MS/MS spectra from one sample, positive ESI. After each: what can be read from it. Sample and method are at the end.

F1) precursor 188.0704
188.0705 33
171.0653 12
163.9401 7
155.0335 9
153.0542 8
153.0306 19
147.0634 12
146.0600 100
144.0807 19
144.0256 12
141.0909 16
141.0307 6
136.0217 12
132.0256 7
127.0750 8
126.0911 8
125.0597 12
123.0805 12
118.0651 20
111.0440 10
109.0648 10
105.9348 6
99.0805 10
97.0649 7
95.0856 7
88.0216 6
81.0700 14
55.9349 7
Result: The ion is C11H10NO2+. Estimated probability 0.99. RT = 1.0 min.
Peaks:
m/z 111.0440 C6H7O2+ (loss of C5H3N)
m/z 118.0651 C8H8N+ (loss of C3H2O2)
m/z 144.0807 C10H10N+ (loss of CO2)
m/z 146.0600 C9H8NO+ (loss of C2H2O)
m/z 188.0705 C11H10NO2+ precursor

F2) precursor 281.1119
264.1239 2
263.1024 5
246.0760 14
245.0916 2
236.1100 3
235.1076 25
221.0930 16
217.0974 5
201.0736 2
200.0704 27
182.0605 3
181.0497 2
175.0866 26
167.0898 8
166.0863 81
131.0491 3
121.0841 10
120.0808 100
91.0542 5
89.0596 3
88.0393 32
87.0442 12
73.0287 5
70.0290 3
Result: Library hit: Asp-Phe; C13H16N2O5; [M+H]+; NC(CC(=O)O)C(O)=NC(Cc1ccccc1)C(=O)O. RT = 1.1 min.
Peaks:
m/z 70.0290 C3H4NO+
m/z 88.0393 C3H6NO2+ (loss of C10H11NO3)
m/z 91.0542 C7H7+ benzyl/tropylium
m/z 120.0808 C8H10N+ phenylalanine immonium
m/z 131.0491 C9H7O+ (loss of C4H10N2O4)
m/z 166.0863 C9H12NO2+ (loss of C4H5NO3)
m/z 175.0866 C10H11N2O+ (loss of C3H6O4)
m/z 182.0605 C12H8NO+ (loss of CH9NO4)
m/z 200.0704 C12H10NO2+ (loss of CH7NO3)
m/z 217.0974 C12H13N2O2+ (loss of CH2O2 + H2O)
m/z 221.0930 C11H13N2O3+ from *C(N)C(O)=NC(Cc1ccccc1)C(=O)O
m/z 235.1076 C12H15N2O3+ (loss of CH2O2)
m/z 245.0916 C13H13N2O3+ (loss of 2 H2O)
m/z 246.0760 C13H12NO4+ (loss of H2O + NH3)
m/z 263.1024 C13H15N2O4+ (loss of H2O)

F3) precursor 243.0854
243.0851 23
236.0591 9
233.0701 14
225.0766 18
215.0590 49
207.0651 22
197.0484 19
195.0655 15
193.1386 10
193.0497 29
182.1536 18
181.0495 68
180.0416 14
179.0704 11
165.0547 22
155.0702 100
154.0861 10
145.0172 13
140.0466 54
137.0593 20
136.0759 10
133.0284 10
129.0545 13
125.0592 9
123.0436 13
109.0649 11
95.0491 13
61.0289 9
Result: C11H15O6+; most likely C11H14O6 as [M+H]+. No structure assigned. Estimated probability 0.97. RT = 1.3 min.
Peaks:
m/z 61.0289 C2H5O2+ (loss of C9H10O4)
m/z 95.0491 C6H7O+ (loss of C5H8O5)
m/z 109.0649 C7H9O+ (loss of C4H6O5)
m/z 123.0436 C7H7O2+ (loss of C4H8O4)
m/z 125.0592 C7H9O2+ (loss of C4H6O4)
m/z 129.0545 C6H9O3+ (loss of C5H6O3)
m/z 133.0284 C8H5O2+ (loss of C3H10O4)
m/z 137.0593 C8H9O2+ (loss of C3H6O4)
m/z 140.0466 C7H8O3+•
m/z 155.0702 C8H11O3+ (loss of C3H4O3)
m/z 165.0547 C9H9O3+ (loss of C2H6O3)
m/z 179.0704 C10H11O3+ (loss of CH2O2 + H2O)
m/z 180.0416 C9H8O4+•
m/z 181.0495 C9H9O4+ (loss of C2H6O2)
m/z 193.0497 C10H9O4+ (loss of CH6O2)
m/z 195.0655 C10H11O4+ (loss of CH4O2)
m/z 207.0651 C11H11O4+ (loss of 2 H2O)
m/z 225.0766 C11H13O5+ (loss of H2O)
m/z 243.0851 C11H15O6+ precursor
Structure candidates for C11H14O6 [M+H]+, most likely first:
2,3-dihydroxy-1-(4-hydroxy-3,5-dimethoxyphenyl)propan-1-one, COc1cc(C(=O)C(O)CO)cc(OC)c1O, p=0.48
methyl 2-hydroxy-2-(4-hydroxy-3,5-dimethoxyphenyl)acetate, COC(=O)C(O)c1cc(OC)c(O)c(OC)c1, p=0.04
none of these, p=0.48

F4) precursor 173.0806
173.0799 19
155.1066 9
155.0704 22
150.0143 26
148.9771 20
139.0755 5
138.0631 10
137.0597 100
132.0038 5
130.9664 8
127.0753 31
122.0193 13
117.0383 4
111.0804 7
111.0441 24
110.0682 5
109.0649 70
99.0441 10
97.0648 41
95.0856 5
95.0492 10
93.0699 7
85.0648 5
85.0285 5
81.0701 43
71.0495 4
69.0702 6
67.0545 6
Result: The ion is C8H13O4+. Estimated probability 0.99. RT = 1.3 min.
Peaks:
m/z 67.0545 C5H7+ (loss of C3H6O4)
m/z 69.0702 C5H9+ (loss of C3H4O4)
m/z 81.0701 C6H9+ (loss of C2H4O4)
m/z 85.0285 C4H5O2+ (loss of C4H8O2)
m/z 85.0648 C5H9O+ (loss of C3H4O3)
m/z 93.0699 C7H9+ (loss of CH4O4)
m/z 95.0492 C6H7O+ (loss of C2H6O3)
m/z 95.0856 C7H11+ (loss of CH2O4)
m/z 97.0648 C6H9O+ (loss of C2H4O3)
m/z 99.0441 C5H7O2+ (loss of C3H6O2)
m/z 109.0649 C7H9O+ (loss of CH2O2 + H2O)
m/z 111.0441 C6H7O2+ (loss of C2H6O2)
m/z 111.0804 C7H11O+ (loss of CH2O3)
m/z 127.0753 C7H11O2+ (loss of CH2O2)
m/z 137.0597 C8H9O2+ (loss of 2 H2O)
m/z 155.0704 C8H11O3+ (loss of H2O)
m/z 173.0799 C8H13O4+ precursor

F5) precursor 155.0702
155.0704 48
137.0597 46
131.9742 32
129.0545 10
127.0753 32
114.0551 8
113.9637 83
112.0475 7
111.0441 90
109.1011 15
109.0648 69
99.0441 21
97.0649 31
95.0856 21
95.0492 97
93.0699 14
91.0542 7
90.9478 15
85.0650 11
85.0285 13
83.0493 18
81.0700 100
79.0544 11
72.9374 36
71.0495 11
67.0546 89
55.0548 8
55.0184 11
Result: The ion is C8H11O3+. Estimated probability 1.00. RT = 1.4 min.
Peaks:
m/z 55.0184 C3H3O+ (loss of C5H8O2)
m/z 55.0548 C4H7+ (loss of C4H4O3)
m/z 67.0546 C5H7+ (loss of C3H4O3)
m/z 71.0495 C4H7O+ (loss of C4H4O2)
m/z 79.0544 C6H7+ (loss of C2H4O3)
m/z 81.0700 C6H9+ (loss of C2H2O3)
m/z 83.0493 C5H7O+ (loss of C3H4O2)
m/z 85.0285 C4H5O2+ (loss of C4H6O)
m/z 85.0650 C5H9O+ (loss of C3H2O2)
m/z 91.0542 C7H7+ (loss of CH2O2 + H2O)
m/z 93.0699 C7H9+ (loss of CH2O3)
m/z 95.0492 C6H7O+ (loss of C2H4O2)
m/z 97.0649 C6H9O+ (loss of C2H2O2)
m/z 99.0441 C5H7O2+ (loss of C3H4O)
m/z 109.0648 C7H9O+ (loss of CH2O2)
m/z 111.0441 C6H7O2+ (loss of C2H4O)
m/z 127.0753 C7H11O2+ (loss of CO)
m/z 129.0545 C6H9O3+ (loss of C2H2)
m/z 137.0597 C8H9O2+ (loss of H2O)
m/z 155.0704 C8H11O3+ precursor

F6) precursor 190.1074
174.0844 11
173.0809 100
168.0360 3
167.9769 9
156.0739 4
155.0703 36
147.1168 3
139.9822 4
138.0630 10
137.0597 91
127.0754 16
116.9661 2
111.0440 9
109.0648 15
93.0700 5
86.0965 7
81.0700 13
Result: The ion is C8H16NO4+. Estimated probability 1.00. RT = 1.4 min.
Peaks:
m/z 81.0700 C6H9+ (loss of C2H7NO4)
m/z 93.0700 C7H9+ (loss of CH7NO4)
m/z 109.0648 C7H9O+ (loss of CH7NO3)
m/z 111.0440 C6H7O2+ (loss of C2H9NO2)
m/z 127.0754 C7H11O2+ (loss of CH5NO2)
m/z 137.0597 C8H9O2+ (loss of 2 H2O + NH3)
m/z 155.0703 C8H11O3+ (loss of H2O + NH3)
m/z 173.0809 C8H13O4+ (loss of NH3)

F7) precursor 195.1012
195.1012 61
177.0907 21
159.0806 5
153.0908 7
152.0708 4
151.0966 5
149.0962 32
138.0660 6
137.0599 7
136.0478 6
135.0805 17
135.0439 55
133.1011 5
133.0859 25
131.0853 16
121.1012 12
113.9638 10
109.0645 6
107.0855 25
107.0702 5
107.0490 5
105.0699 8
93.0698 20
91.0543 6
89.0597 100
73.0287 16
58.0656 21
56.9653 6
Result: The ion is C11H15O3+. Estimated probability 1.00. RT = 1.4 min.
Peaks:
m/z 73.0287 C3H5O2+ (loss of C8H10O)
m/z 91.0543 C7H7+ (loss of C4H8O3)
m/z 93.0698 C7H9+ (loss of C4H6O3)
m/z 105.0699 C8H9+ (loss of C3H6O3)
m/z 107.0490 C7H7O+ (loss of C4H8O2)
m/z 107.0702 C4H11O3+ (loss of C7H4)
m/z 107.0855 C8H11+ (loss of C3H4O3)
m/z 109.0645 C7H9O+ (loss of C4H6O2)
m/z 121.1012 C9H13+ (loss of C2H2O3)
m/z 131.0853 C10H11+ (loss of CH2O2 + H2O)
m/z 133.1011 C10H13+ (loss of CH2O3)
m/z 135.0439 C8H7O2+ (loss of C3H8O)
m/z 135.0805 C9H11O+ (loss of C2H4O2)
m/z 137.0599 C8H9O2+ (loss of C3H6O)
m/z 149.0962 C10H13O+ (loss of CH2O2)
m/z 153.0908 C9H13O2+ (loss of C2H2O)
m/z 159.0806 C11H11O+ (loss of 2 H2O)
m/z 177.0907 C11H13O2+ (loss of H2O)
m/z 195.1012 C11H15O3+ precursor

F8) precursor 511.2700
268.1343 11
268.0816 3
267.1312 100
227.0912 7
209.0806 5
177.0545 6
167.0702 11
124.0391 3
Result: No annotation. RT = 1.4 min

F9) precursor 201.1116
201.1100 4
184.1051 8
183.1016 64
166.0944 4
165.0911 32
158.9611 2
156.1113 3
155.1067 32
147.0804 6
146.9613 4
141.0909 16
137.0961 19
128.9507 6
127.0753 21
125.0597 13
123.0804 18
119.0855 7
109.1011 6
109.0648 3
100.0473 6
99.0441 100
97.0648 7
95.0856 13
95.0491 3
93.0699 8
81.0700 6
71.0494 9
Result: The ion is C10H17O4+. Estimated probability 1.00. RT = 1.5 min.
Peaks:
m/z 71.0494 C4H7O+ (loss of C6H10O3)
m/z 81.0700 C6H9+ (loss of C4H8O4)
m/z 93.0699 C7H9+ (loss of C3H8O4)
m/z 95.0856 C7H11+ (loss of C3H6O4)
m/z 97.0648 C6H9O+ (loss of C4H8O3)
m/z 99.0441 C5H7O2+ (loss of C5H10O2)
m/z 109.1011 C8H13+ (loss of C2H4O4)
m/z 119.0855 C9H11+ (loss of CH6O4)
m/z 123.0804 C8H11O+ (loss of C2H6O3)
m/z 125.0597 C7H9O2+ (loss of C3H8O2)
m/z 127.0753 C7H11O2+ (loss of C3H6O2)
m/z 137.0961 C9H13O+ (loss of CH2O2 + H2O)
m/z 141.0909 C8H13O2+ (loss of C2H4O2)
m/z 147.0804 C10H11O+ (loss of 3 H2O)
m/z 155.1067 C9H15O2+ (loss of CH2O2)
m/z 165.0911 C10H13O2+ (loss of 2 H2O)
m/z 183.1016 C10H15O3+ (loss of H2O)
m/z 201.1100 C10H17O4+ precursor

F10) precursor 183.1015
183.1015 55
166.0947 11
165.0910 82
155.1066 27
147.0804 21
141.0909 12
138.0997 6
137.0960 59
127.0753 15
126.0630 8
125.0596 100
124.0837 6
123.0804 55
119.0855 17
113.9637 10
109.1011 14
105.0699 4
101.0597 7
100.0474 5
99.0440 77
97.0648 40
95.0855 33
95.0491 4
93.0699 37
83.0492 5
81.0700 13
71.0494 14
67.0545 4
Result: The ion is C10H15O3+. Estimated probability 1.00. RT = 1.5 min.
Peaks:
m/z 67.0545 C5H7+ (loss of C5H8O3)
m/z 71.0494 C4H7O+ (loss of C6H8O2)
m/z 81.0700 C6H9+ (loss of C4H6O3)
m/z 83.0492 C5H7O+ (loss of C5H8O2)
m/z 93.0699 C7H9+ (loss of C3H6O3)
m/z 95.0491 C6H7O+ (loss of C4H8O2)
m/z 95.0855 C7H11+ (loss of C3H4O3)
m/z 97.0648 C6H9O+ (loss of C4H6O2)
m/z 99.0440 C5H7O2+ (loss of C5H8O)
m/z 101.0597 C5H9O2+ (loss of C5H6O)
m/z 105.0699 C8H9+ (loss of C2H6O3)
m/z 109.1011 C8H13+ (loss of C2H2O3)
m/z 119.0855 C9H11+ (loss of CH2O2 + H2O)
m/z 123.0804 C8H11O+ (loss of C2H4O2)
m/z 125.0596 C7H9O2+ (loss of C3H6O)
m/z 127.0753 C7H11O2+ (loss of C3H4O)
m/z 137.0960 C9H13O+ (loss of CH2O2)
m/z 141.0909 C8H13O2+ (loss of C2H2O)
m/z 147.0804 C10H11O+ (loss of 2 H2O)
m/z 155.1066 C9H15O2+ (loss of CO)
m/z 165.0910 C10H13O2+ (loss of H2O)
m/z 183.1015 C10H15O3+ precursor

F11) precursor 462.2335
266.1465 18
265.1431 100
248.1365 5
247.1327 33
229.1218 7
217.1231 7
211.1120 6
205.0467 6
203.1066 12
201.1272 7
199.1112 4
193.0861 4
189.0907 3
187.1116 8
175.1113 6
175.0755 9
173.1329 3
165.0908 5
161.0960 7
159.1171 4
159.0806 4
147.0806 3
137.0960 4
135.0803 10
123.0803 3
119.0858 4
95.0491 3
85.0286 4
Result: C21H36NO10+; most likely C21H32O10 as [M+NH4]+. No structure assigned. Estimated probability 0.99. RT = 1.6 min.
Peaks:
m/z 85.0286 C4H5O2+
m/z 135.0803 C9H11O+
m/z 159.0806 C11H11O+
m/z 161.0960 C11H13O+
m/z 165.0908 C10H13O2+
m/z 175.0755 C11H11O2+
m/z 175.1113 C12H15O+
m/z 187.1116 C13H15O+
m/z 193.0861 C11H13O3+
m/z 201.1272 C14H17O+
m/z 203.1066 C13H15O2+
m/z 211.1120 C15H15O+
m/z 217.1231 C14H17O2+
m/z 229.1218 C15H17O2+
m/z 247.1327 C15H19O3+
m/z 265.1431 C15H21O4+ (loss of C6H15NO6)
Structure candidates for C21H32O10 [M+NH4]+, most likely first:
dihydrophaseic acid 4-O-glucoside, CC(C=CC1(O)C2(C)COC1(C)CC(OC1OC(CO)C(O)C(O)C1O)C2)=CC(=O)O, p=0.28
CC1C2(OC3OC(CO)C(O)C(O)C3O)CC34CC(=O)OC3(CC(O)C4C)C1(C)CO2, p=0.05
none of these, p=0.67

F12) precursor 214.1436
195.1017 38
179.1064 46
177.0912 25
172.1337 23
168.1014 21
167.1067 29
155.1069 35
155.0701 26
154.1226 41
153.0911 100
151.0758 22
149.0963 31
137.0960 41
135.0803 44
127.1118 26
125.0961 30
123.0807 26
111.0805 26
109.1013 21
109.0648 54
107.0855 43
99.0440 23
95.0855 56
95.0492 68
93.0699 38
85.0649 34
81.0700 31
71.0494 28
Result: The ion is C11H20NO3+. Estimated probability 1.00. RT = 1.6 min.
Peaks:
m/z 71.0494 C4H7O+ (loss of C7H13NO2)
m/z 81.0700 C6H9+ (loss of C5H11NO3)
m/z 85.0649 C5H9O+ (loss of C6H11NO2)
m/z 93.0699 C7H9+ (loss of C4H11NO3)
m/z 95.0492 C6H7O+ (loss of C5H13NO2)
m/z 95.0855 C7H11+ (loss of C4H9NO3)
m/z 99.0440 C5H7O2+ (loss of C6H13NO)
m/z 107.0855 C8H11+ (loss of C3H9NO3)
m/z 109.0648 C7H9O+ (loss of C4H11NO2)
m/z 109.1013 C8H13+ (loss of C3H7NO3)
m/z 111.0805 C7H11O+ (loss of C4H9NO2)
m/z 123.0807 C8H11O+ (loss of C3H9NO2)
m/z 125.0961 C8H13O+ (loss of C3H7NO2)
m/z 127.1118 C8H15O+ (loss of C3H5NO2)
m/z 135.0803 C9H11O+ (loss of C2H9NO2)
m/z 137.0960 C9H13O+ (loss of C2H7NO2)
m/z 149.0963 C10H13O+ (loss of CH7NO2)
m/z 151.0758 C9H11O2+ (loss of C2H9NO)
m/z 153.0911 C9H13O2+ (loss of C2H7NO)
m/z 154.1226 C9H16NO+ (loss of C2H4O2)
m/z 155.0701 C8H11O3+ (loss of C3H9N)
m/z 155.1069 C9H15O2+ (loss of C2H5NO)
m/z 167.1067 C10H15O2+ (loss of CH5NO)
m/z 168.1014 C9H14NO2+ (loss of C2H6O)
m/z 172.1337 C9H18NO2+ (loss of C2H2O)
m/z 179.1064 C11H15O2+ (loss of H2O + NH3)

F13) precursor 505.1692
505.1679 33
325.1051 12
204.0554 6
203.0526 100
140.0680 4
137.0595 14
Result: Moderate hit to Hovetrichoside A, COc1cc(C(CO)C(OC2OC(CO)C(O)C(O)C2O)c2ccc(O)c(OC)c2)ccc1O; C23H30O11 as [M+Na]+. The formula is firmer than the structure. RT = 1.6 min.
Peaks:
m/z 137.0595 C8H9O2+
m/z 203.0526 C6H12NaO6+
m/z 325.1051 C17H18NaO5+ (loss of C6H12O6)
m/z 505.1679 C23H30NaO11+ precursor

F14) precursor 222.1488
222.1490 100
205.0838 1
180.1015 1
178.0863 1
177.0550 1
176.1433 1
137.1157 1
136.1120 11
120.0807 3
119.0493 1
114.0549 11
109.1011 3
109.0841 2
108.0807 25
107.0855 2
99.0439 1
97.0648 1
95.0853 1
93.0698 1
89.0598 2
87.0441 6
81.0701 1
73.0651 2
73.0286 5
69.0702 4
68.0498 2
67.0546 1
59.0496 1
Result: The ion is C13H20NO2+. Estimated probability 0.99. RT = 1.7 min.
Peaks:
m/z 67.0546 C5H7+ (loss of C8H13NO2)
m/z 68.0498 C4H6N+ (loss of C9H14O2)
m/z 69.0702 C5H9+ (loss of C8H11NO2)
m/z 73.0286 C3H5O2+ (loss of C10H15N)
m/z 73.0651 C4H9O+ (loss of C9H11NO)
m/z 81.0701 C6H9+ (loss of C7H11NO2)
m/z 87.0441 C4H7O2+ (loss of C9H13N)
m/z 95.0853 C7H11+ (loss of C6H9NO2)
m/z 107.0855 C8H11+ (loss of C5H9NO2)
m/z 108.0807 C7H10N+ (loss of C6H10O2)
m/z 109.1011 C8H13+ (loss of C5H7NO2)
m/z 114.0549 C5H8NO2+ (loss of C8H12)
m/z 120.0807 C8H10N+ (loss of C5H10O2)
m/z 136.1120 C9H14N+ (loss of C4H6O2)
m/z 176.1433 C12H18N+ (loss of CH2O2)
m/z 178.0863 C10H12NO2+ (loss of C3H8)
m/z 180.1015 C10H14NO2+ (loss of C3H6)
m/z 222.1490 C13H20NO2+ precursor

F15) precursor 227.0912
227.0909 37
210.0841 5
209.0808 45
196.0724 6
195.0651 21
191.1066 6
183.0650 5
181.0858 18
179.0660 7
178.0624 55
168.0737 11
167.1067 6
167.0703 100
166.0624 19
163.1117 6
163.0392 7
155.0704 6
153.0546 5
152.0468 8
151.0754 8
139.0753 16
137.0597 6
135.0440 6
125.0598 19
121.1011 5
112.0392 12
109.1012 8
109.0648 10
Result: The ion is C11H15O5+. Estimated probability 1.00. RT = 1.7 min.
Peaks:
m/z 109.0648 C7H9O+ (loss of C4H6O4)
m/z 109.1012 C8H13+ (loss of C3H2O5)
m/z 121.1011 C9H13+ (loss of C2H2O5)
m/z 125.0598 C7H9O2+ (loss of C4H6O3)
m/z 135.0440 C8H7O2+ (loss of C3H8O3)
m/z 137.0597 C8H9O2+ (loss of C3H6O3)
m/z 139.0753 C8H11O2+ (loss of C3H4O3)
m/z 151.0754 C9H11O2+ (loss of C2H4O3)
m/z 153.0546 C8H9O3+ (loss of C3H6O2)
m/z 155.0704 C8H11O3+ (loss of C3H4O2)
m/z 163.0392 C9H7O3+ (loss of C2H8O2)
m/z 166.0624 C9H10O3+•
m/z 167.0703 C9H11O3+ (loss of C2H4O2)
m/z 178.0624 C10H10O3+•
m/z 181.0858 C10H13O3+ (loss of CH2O2)
m/z 183.0650 C9H11O4+ (loss of C2H4O)
m/z 195.0651 C10H11O4+ (loss of CH4O)
m/z 209.0808 C11H13O4+ (loss of H2O)
m/z 227.0909 C11H15O5+ precursor

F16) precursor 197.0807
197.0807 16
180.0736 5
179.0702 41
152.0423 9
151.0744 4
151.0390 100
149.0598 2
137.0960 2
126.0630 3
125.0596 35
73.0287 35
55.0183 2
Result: The ion is C10H13O4+. Estimated probability 1.00. RT = 1.7 min.
Peaks:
m/z 73.0287 C3H5O2+ (loss of C7H8O2)
m/z 125.0596 C7H9O2+ (loss of C3H4O2)
m/z 151.0390 C8H7O3+ (loss of C2H6O)
m/z 151.0744 C9H11O2+ (loss of CH2O2)
m/z 179.0702 C10H11O3+ (loss of H2O)
m/z 197.0807 C10H13O4+ precursor

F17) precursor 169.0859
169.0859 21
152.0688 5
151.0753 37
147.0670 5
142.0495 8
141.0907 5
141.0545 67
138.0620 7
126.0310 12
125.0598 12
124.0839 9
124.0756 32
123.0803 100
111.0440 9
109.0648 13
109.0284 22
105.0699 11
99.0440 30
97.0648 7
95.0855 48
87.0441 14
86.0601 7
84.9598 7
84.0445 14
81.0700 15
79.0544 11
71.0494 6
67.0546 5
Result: The ion is C9H13O3+. Estimated probability 1.00. RT = 1.8 min.
Peaks:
m/z 67.0546 C5H7+ (loss of C4H6O3)
m/z 71.0494 C4H7O+ (loss of C5H6O2)
m/z 79.0544 C6H7+ (loss of C3H6O3)
m/z 81.0700 C6H9+ (loss of C3H4O3)
m/z 87.0441 C4H7O2+ (loss of C5H6O)
m/z 95.0855 C7H11+ (loss of C2H2O3)
m/z 97.0648 C6H9O+ (loss of C3H4O2)
m/z 99.0440 C5H7O2+ (loss of C4H6O)
m/z 105.0699 C8H9+ (loss of CH2O2 + H2O)
m/z 109.0284 C6H5O2+ (loss of C3H8O)
m/z 109.0648 C7H9O+ (loss of C2H4O2)
m/z 111.0440 C6H7O2+ (loss of C3H6O)
m/z 123.0803 C8H11O+ (loss of CH2O2)
m/z 125.0598 C7H9O2+ (loss of C2H4O)
m/z 126.0310 C6H6O3+•
m/z 141.0545 C7H9O3+ (loss of C2H4)
m/z 141.0907 C8H13O2+ (loss of CO)
m/z 151.0753 C9H11O2+ (loss of H2O)
m/z 169.0859 C9H13O3+ precursor

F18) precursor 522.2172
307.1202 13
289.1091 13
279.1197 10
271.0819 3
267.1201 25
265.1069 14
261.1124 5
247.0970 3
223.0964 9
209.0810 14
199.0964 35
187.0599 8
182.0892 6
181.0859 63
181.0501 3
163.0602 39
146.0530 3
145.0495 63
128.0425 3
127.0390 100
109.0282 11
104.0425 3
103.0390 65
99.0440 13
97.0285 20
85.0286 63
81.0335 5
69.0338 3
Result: C22H36NO13+; most likely C22H32O13 as [M+NH4]+. No structure assigned. Estimated probability 0.99. RT = 1.8 min.
Peaks:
m/z 81.0335 C5H5O+
m/z 85.0286 C4H5O2+
m/z 97.0285 C5H5O2+
m/z 99.0440 C5H7O2+
m/z 103.0390 C4H7O3+
m/z 109.0282 C6H5O2+
m/z 127.0390 C6H7O3+
m/z 145.0495 C6H9O4+
m/z 163.0602 C6H11O5+
m/z 181.0859 C10H13O3+
m/z 187.0599 C8H11O5+
m/z 199.0964 C10H15O4+
m/z 209.0810 C11H13O4+
m/z 223.0964 C12H15O4+
m/z 261.1124 C15H17O4+
m/z 265.1069 C14H17O5+

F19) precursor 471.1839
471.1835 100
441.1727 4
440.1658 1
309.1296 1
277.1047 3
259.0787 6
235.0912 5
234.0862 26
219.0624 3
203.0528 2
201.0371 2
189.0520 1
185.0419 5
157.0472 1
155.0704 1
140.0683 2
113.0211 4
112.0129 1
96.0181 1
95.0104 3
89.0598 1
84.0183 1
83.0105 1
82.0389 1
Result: C20H32NaO11+; most likely C20H32O11 as [M+Na]+. No structure assigned. Likely class: Benzene and substituted derivatives. Estimated probability 1.00. RT = 1.8 min.
Peaks:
m/z 83.0105 C2H4NaO2+
m/z 89.0598 C4H9O2+
m/z 95.0104 C3H4NaO2+
m/z 113.0211 C3H6NaO3+
m/z 185.0419 C6H10NaO5+
m/z 201.0371 C6H10NaO6+
m/z 203.0528 C6H12NaO6+
m/z 219.0624 C10H12NaO4+
m/z 234.0862 C11H15NaO4+•
m/z 259.0787 C9H16NaO7+
m/z 277.1047 C13H18NaO5+ (loss of C7H14O6)
m/z 309.1296 C14H22NaO6+ (loss of C6H10O5)
m/z 441.1727 C19H30NaO10+ (loss of CH2O)
m/z 471.1835 C20H32NaO11+ precursor
Structure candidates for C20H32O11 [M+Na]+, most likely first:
COc1cc(CCCO)cc(OC)c1OC(CO)COC1OC(CO)C(O)C(O)C1O (in silico), p=0.19
COc1cc(OC(CO)COC2OC(CO)C(O)C(O)C2O)c(OC)cc1CCCO, p=0.13
none of these, p=0.68

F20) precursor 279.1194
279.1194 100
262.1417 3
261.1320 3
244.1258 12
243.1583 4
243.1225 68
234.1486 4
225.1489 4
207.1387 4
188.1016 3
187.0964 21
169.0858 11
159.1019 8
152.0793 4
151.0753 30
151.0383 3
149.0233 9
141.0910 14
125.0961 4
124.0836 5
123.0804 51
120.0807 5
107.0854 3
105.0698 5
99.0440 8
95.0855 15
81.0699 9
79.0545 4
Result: C13H20NaO5+; most likely C13H20O5 as [M+Na]+. No structure assigned. Estimated probability 0.92. RT = 1.8 min.
Peaks:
m/z 79.0545 C6H7+
m/z 81.0699 C6H9+ (loss of C7H11NaO5)
m/z 95.0855 C7H11+ (loss of C6H9NaO5)
m/z 99.0440 C5H7O2+ (loss of C8H13NaO3)
m/z 105.0698 C8H9+ (loss of C5H11NaO5)
m/z 107.0854 C8H11+ (loss of C5H9NaO5)
m/z 123.0804 C8H11O+ (loss of C5H9NaO4)
m/z 125.0961 C8H13O+ (loss of C5H7NaO4)
m/z 141.0910 C8H13O2+ (loss of C5H7NaO3)
m/z 149.0233 C8H5O3+ (loss of C5H15NaO2)
m/z 151.0753 C9H11O2+ (loss of C4H9NaO3)
m/z 159.1019 C8H15O3+ (loss of C5H5NaO2)
m/z 169.0858 C9H13O3+ (loss of C4H7NaO2)
m/z 187.0964 C9H15O4+ (loss of C4H5NaO)
m/z 243.1225 C12H19O5+ (loss of CHNa)
m/z 279.1194 C13H20NaO5+ precursor

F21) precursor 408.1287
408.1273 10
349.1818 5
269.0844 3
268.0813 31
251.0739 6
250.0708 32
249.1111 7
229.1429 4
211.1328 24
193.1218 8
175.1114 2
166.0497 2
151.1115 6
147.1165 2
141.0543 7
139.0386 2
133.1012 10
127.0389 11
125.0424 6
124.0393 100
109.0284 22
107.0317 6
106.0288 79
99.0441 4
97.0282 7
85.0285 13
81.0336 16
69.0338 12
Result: C19H22NO9+; most likely C19H21NO9 as [M+H]+. No structure assigned. Estimated probability 0.96. RT = 1.9 min.
Peaks:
m/z 69.0338 C4H5O+
m/z 81.0336 C5H5O+
m/z 85.0285 C4H5O2+
m/z 97.0282 C5H5O2+
m/z 106.0288 C6H4NO+
m/z 109.0284 C6H5O2+
m/z 124.0393 C6H6NO2+
m/z 127.0389 C6H7O3+
m/z 133.1012 C10H13+
m/z 141.0543 C7H9O3+
m/z 151.1115 C10H15O+
m/z 193.1218 C12H17O2+
m/z 249.1111 C14H17O4+ (loss of C5H5NO5)
m/z 250.0708 C12H12NO5+ (loss of C7H10O4)
m/z 268.0813 C12H14NO6+ (loss of C7H8O3)
m/z 408.1273 C19H22NO9+ precursor
Structure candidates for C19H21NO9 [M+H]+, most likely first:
COc1cc(O)ccc1OC1OC(COC(=O)c2cccnc2)C(O)C(O)C1O (in silico), p=0.10
COc1cc(OC2OC(COC(=O)c3cccnc3)C(O)C(O)C2O)ccc1O (in silico), p=0.04
none of these, p=0.86

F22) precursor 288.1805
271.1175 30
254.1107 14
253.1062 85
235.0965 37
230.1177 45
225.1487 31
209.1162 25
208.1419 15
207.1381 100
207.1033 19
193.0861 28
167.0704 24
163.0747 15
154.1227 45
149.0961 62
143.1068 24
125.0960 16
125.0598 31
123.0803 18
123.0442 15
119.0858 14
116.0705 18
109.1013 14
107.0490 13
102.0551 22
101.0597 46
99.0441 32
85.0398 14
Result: The ion is C14H26NO5+. Estimated probability 0.99. RT = 1.9 min.
Peaks:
m/z 99.0441 C5H7O2+ (loss of C9H19NO3)
m/z 101.0597 C5H9O2+ (loss of C9H17NO3)
m/z 107.0490 C7H7O+ (loss of C7H19NO4)
m/z 109.1013 C8H13+ (loss of C6H13NO5)
m/z 119.0858 C9H11+ (loss of C5H15NO5)
m/z 123.0442 C7H7O2+ (loss of C7H19NO3)
m/z 123.0803 C8H11O+ (loss of C6H15NO4)
m/z 125.0598 C7H9O2+ (loss of C7H17NO3)
m/z 125.0960 C8H13O+ (loss of C6H13NO4)
m/z 143.1068 C8H15O2+ (loss of C6H11NO3)
m/z 149.0961 C10H13O+ (loss of C4H13NO4)
m/z 154.1227 C9H16NO+ (loss of C5H10O4)
m/z 193.0861 C11H13O3+ (loss of C3H13NO2)
m/z 207.1381 C13H19O2+ (loss of CH7NO3)
m/z 209.1162 C12H17O3+ (loss of C2H9NO2)
m/z 225.1487 C13H21O3+ (loss of CH5NO2)

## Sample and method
Sample origin: Homo sapiens
Acquired on: Q Exactive
This injection: time: day 14; material: oral cavity swab; method: C18 reverse phase, positive ESI, Q Exactive; extract: ethanol-water (9:1)
MassIVE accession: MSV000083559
